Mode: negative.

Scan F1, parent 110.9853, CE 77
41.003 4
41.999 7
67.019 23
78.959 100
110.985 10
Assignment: The ion is CH4O4P-. This ion alone may not settle the call. Eluted at 458 s.
Annotated peaks: 78.959 = O3P- loss of CH4O | 110.985 = precursor

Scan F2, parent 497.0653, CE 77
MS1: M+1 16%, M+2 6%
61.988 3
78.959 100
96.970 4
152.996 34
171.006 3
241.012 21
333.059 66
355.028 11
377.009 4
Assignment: Unassigned. Eluted at 466 s.

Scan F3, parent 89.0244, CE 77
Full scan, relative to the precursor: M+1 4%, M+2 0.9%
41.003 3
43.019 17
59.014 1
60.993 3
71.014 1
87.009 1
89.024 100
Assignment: The ion is C3H5O3-. Eluted at 455 s.
Annotated peaks: 41.003 = C2HO- loss of CH4O2 | 43.019 = C2H3O- loss of CH2O2 | 59.014 = C2H3O2- loss of CH2O | 60.993 = CHO3- loss of C2H4 | 71.014 = C3H3O2- loss of H2O | 89.024 = precursor

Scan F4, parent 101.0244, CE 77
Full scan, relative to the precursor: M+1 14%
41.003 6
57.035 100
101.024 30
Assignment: The ion is C4H5O3-. Eluted at 464 s.
Annotated peaks: 41.003 = C2HO- loss of C2H4O2 | 57.035 = C3H5O- loss of CO2 | 101.024 = precursor

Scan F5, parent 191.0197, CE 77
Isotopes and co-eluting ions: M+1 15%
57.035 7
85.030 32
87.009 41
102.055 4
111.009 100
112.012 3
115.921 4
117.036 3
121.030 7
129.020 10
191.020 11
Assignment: Putatively Citric acid (C6H8O7, [M-H]-): O=C(O)CC(O)(CC(=O)O)C(=O)O Regioisomers cannot be ruled out by MS2. Belongs to Carboxylic acids and derivatives. Eluted at 467 s.
Annotated peaks: 57.035 = C3H5O- loss of C3H2O6 | 85.030 = C4H5O2- loss of C2H2O5 | 87.009 = C3H3O3- loss of C3H4O4 | 111.009 = C5H3O3- loss of CH4O4 | 129.020 = C5H5O4- loss of CH2O3 | 191.020 = precursor

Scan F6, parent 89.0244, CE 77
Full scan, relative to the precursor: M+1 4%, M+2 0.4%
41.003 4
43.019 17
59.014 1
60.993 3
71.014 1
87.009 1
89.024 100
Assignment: The ion is C3H5O3-. Eluted at 451 s.
Annotated peaks: 41.003 = C2HO- loss of CH4O2 | 43.019 = C2H3O- loss of CH2O2 | 59.014 = C2H3O2- loss of CH2O | 60.993 = CHO3- loss of C2H4 | 71.014 = C3H3O2- loss of H2O | 89.024 = precursor

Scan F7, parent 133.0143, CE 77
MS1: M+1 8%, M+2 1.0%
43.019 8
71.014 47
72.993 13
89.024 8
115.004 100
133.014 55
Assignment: The ion is C4H5O5-. Likely class: Hydroxy acids and derivatives. May be an in-source fragment. Eluted at 450 s.
Annotated peaks: 43.019 = C2H3O- loss of C2H2O4 | 71.014 = C3H3O2- loss of CH2O3 | 72.993 = C2HO3- loss of C2H4O2 | 89.024 = C3H5O3- loss of CO2 | 115.004 = C4H3O4- loss of H2O | 133.014 = precursor

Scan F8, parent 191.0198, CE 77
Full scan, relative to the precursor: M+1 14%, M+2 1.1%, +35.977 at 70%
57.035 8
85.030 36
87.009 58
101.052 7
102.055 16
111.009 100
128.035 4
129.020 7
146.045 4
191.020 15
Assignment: Citric acid, C6H8O7, [M-H]-, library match (level 2). SMILES O=C(O)CC(O)(CC(=O)O)C(=O)O. Compound class: Organic acids and derivatives / Carboxylic acids and derivatives. Eluted at 462 s.
Annotated peaks: 57.035 = C3H5O- loss of C3H2O6 | 85.030 = C4H5O2- loss of C2H2O5 | 87.009 = C3H3O3- loss of C3H4O4 | 111.009 = C5H3O3- loss of CH4O4 | 129.020 = C5H5O4- loss of CH2O3 | 191.020 = precursor

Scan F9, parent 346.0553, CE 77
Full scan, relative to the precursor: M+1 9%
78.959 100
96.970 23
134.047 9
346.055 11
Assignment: [M-H]- of adenosine 5'-monophosphate (C10H14N5O7P); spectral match. n1cnc2c(ncn2C2OC(COP(=O)(O)O)C(O)C2O)c1N Ambiguous: 3'-AMP (Nc1ncnc2c1ncn2C1OC(CO)C(OP(=O)(O)O)C1O) fits too. Belongs to Purine nucleotides. Eluted at 462 s.
Annotated peaks: 78.959 = O3P- | 96.970 = H2O4P- | 134.047 = C5H4N5- | 346.055 = precursor

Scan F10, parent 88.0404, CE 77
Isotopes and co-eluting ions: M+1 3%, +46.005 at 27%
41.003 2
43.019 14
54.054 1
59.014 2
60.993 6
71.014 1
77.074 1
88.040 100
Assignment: Ion C3H6NO2-, likely [M-H]- of C3H7NO2; structure open. Eluted at 465 s.
Annotated peaks: 41.003 = C2HO- loss of CH5NO | 43.019 = C2H3O- loss of CH3NO | 59.014 = C2H3O2- loss of CH3N | 71.014 = C3H3O2- loss of NH3 | 88.040 = precursor
Candidates for C3H7NO2 [M-H]-, with the chance of each: Alanine, CC(N)C(=O)O 25% | Lactamide, CC(O)C(N)=O 11% | Sarcosine, CNCC(=O)O 5% | beta-Alanine, NCCC(=O)O 5% | other 54%

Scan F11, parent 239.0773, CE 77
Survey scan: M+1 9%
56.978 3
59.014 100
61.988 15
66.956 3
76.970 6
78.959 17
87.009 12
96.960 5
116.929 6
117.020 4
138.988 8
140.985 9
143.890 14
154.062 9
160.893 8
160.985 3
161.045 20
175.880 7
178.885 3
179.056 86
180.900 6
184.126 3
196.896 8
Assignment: The ion is C8H15O8-. Eluted at 467 s.
Annotated peaks: 59.014 = C2H3O2- loss of C6H12O6 | 87.009 = C3H3O3- loss of C5H12O5 | 117.020 = C4H5O4- loss of C4H10O4 | 138.988 = C2H3O7- loss of C6H12O | 161.045 = C6H9O5- loss of C2H6O3 | 179.056 = C6H11O6- loss of C2H4O2

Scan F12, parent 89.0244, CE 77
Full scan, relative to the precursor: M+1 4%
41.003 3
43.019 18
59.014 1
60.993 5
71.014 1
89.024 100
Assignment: The ion is C3H5O3-. Eluted at 460 s.
Annotated peaks: 41.003 = C2HO- loss of CH4O2 | 43.019 = C2H3O- loss of CH2O2 | 59.014 = C2H3O2- loss of CH2O | 60.993 = CHO3- loss of C2H4 | 71.014 = C3H3O2- loss of H2O | 89.024 = precursor

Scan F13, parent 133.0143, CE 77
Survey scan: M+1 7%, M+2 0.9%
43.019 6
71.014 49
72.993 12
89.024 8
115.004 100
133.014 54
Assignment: Level 2: Malic acid | C4H6O5 | [M-H]- | O=C(O)CC(O)C(=O)O. Belongs to Hydroxy acids and derivatives. Eluted at 459 s.
Annotated peaks: 43.019 = C2H3O- loss of C2H2O4 | 71.014 = C3H3O2- loss of CH2O3 | 72.993 = C2HO3- loss of C2H4O2 | 89.024 = C3H5O3- loss of CO2 | 115.004 = C4H3O4- loss of H2O | 133.014 = precursor

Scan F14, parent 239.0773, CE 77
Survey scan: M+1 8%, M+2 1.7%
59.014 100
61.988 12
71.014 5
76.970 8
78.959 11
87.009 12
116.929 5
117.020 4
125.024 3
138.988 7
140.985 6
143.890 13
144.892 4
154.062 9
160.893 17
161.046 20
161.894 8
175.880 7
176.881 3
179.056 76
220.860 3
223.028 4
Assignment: The ion is C8H15O8-. Eluted at 452 s.
Annotated peaks: 59.014 = C2H3O2- loss of C6H12O6 | 71.014 = C3H3O2- loss of C5H12O6 | 87.009 = C3H3O3- loss of C5H12O5 | 117.020 = C4H5O4- loss of C4H10O4 | 138.988 = C2H3O7- loss of C6H12O | 161.046 = C6H9O5- loss of C2H6O3 | 179.056 = C6H11O6- loss of C2H4O2

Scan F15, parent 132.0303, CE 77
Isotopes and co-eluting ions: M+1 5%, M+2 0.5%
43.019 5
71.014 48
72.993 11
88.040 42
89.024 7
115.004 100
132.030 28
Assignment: The ion is C4H6NO4-. Likely class: Carboxylic acids and derivatives. May be an in-source fragment. Eluted at 453 s.
Annotated peaks: 43.019 = C2H3O- loss of C2H3NO3 | 71.014 = C3H3O2- loss of CH3NO2 | 72.993 = C2HO3- loss of C2H5NO | 88.040 = C3H6NO2- loss of CO2 | 89.024 = C3H5O3- loss of HNCO | 115.004 = C4H3O4- loss of NH3 | 132.030 = precursor

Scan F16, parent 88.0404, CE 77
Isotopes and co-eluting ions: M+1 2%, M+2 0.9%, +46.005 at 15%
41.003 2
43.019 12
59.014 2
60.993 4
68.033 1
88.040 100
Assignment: The ion is C3H6NO2-. May be an in-source fragment. Eluted at 450 s.
Annotated peaks: 41.003 = C2HO- loss of CH5NO | 43.019 = C2H3O- loss of CH3NO | 59.014 = C2H3O2- loss of CH3N | 88.040 = precursor

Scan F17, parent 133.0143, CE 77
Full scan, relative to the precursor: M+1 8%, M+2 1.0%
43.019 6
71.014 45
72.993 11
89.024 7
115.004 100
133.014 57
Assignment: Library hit: Malic acid; C4H6O5; [M-H]-; C(=O)(O)CC(O)C(=O)O. Isomers are not excluded. (Organic acids and derivatives > Hydroxy acids and derivatives). Eluted at 454 s.
Annotated peaks: 43.019 = C2H3O- loss of C2H2O4 | 71.014 = C3H3O2- loss of CH2O3 | 72.993 = C2HO3- loss of C2H4O2 | 89.024 = C3H5O3- loss of CO2 | 115.004 = C4H3O4- loss of H2O | 133.014 = precursor

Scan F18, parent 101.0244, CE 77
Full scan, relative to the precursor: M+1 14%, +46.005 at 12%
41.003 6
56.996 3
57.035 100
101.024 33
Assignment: The ion is C4H5O3-. Eluted at 455 s.
Annotated peaks: 41.003 = C2HO- loss of C2H4O2 | 57.035 = C3H5O- loss of CO2 | 101.024 = precursor

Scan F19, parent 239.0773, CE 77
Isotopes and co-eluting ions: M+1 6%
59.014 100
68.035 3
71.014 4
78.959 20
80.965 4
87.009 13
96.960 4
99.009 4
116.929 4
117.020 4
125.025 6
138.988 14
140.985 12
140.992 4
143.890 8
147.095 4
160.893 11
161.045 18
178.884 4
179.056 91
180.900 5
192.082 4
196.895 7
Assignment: The ion is C8H15O8-. Eluted at 462 s.
Annotated peaks: 59.014 = C2H3O2- loss of C6H12O6 | 71.014 = C3H3O2- loss of C5H12O6 | 87.009 = C3H3O3- loss of C5H12O5 | 99.009 = C4H3O3- loss of C4H12O5 | 117.020 = C4H5O4- loss of C4H10O4 | 125.025 = C6H5O3- loss of C2H10O5 | 138.988 = C2H3O7- loss of C6H12O | 161.045 = C6H9O5- loss of C2H6O3 | 179.056 = C6H11O6- loss of C2H4O2

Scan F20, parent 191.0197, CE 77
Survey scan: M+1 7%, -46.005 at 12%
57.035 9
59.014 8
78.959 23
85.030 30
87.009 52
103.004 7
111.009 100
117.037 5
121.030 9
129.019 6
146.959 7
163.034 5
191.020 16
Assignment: [M-H]-, C6H8O7, O=C(O)CC(O)(CC(=O)O)C(=O)O, Citric acid [level 2] A positional isomer or stereoisomer could give the same spectrum. Class: Organic acids and derivatives / Carboxylic acids and derivatives. Eluted at 452 s.
Annotated peaks: 57.035 = C3H5O- loss of C3H2O6 | 59.014 = C2H3O2- acetate or sugar cross-ring ion | 85.030 = C4H5O2- loss of C2H2O5 | 87.009 = C3H3O3- loss of C3H4O4 | 111.009 = C5H3O3- loss of CH4O4 | 129.019 = C5H5O4- loss of CH2O3 | 191.020 = precursor

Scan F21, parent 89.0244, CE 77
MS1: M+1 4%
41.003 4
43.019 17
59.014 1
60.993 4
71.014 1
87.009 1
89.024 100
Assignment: The ion is C3H5O3-. Eluted at 464 s.
Annotated peaks: 41.003 = C2HO- loss of CH4O2 | 43.019 = C2H3O- loss of CH2O2 | 59.014 = C2H3O2- loss of CH2O | 60.993 = CHO3- loss of C2H4 | 71.014 = C3H3O2- loss of H2O | 89.024 = precursor

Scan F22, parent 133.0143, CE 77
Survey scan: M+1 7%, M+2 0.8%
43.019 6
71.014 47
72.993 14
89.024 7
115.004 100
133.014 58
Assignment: Malic acid, C4H6O5, [M-H]-, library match (level 2). SMILES C(=O)(O)C(O)CC(=O)O. Class: Hydroxy acids and derivatives. Eluted at 463 s.
Annotated peaks: 43.019 = C2H3O- loss of C2H2O4 | 71.014 = C3H3O2- loss of CH2O3 | 72.993 = C2HO3- loss of C2H4O2 | 89.024 = C3H5O3- loss of CO2 | 115.004 = C4H3O4- loss of H2O | 133.014 = precursor

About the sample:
Source: Mus musculus
MS platform: Thermo orbitrap exploris 240
Material: differentiated brown adipocytes
Time: 24 h
Treatment: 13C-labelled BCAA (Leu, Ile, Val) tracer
Genotype: control (empty vector)
This injection: chromatography: HILIC; ACQUITY UPLC BEH Amide (100 × 2.1mm, 1.7um); Cell
Dataset: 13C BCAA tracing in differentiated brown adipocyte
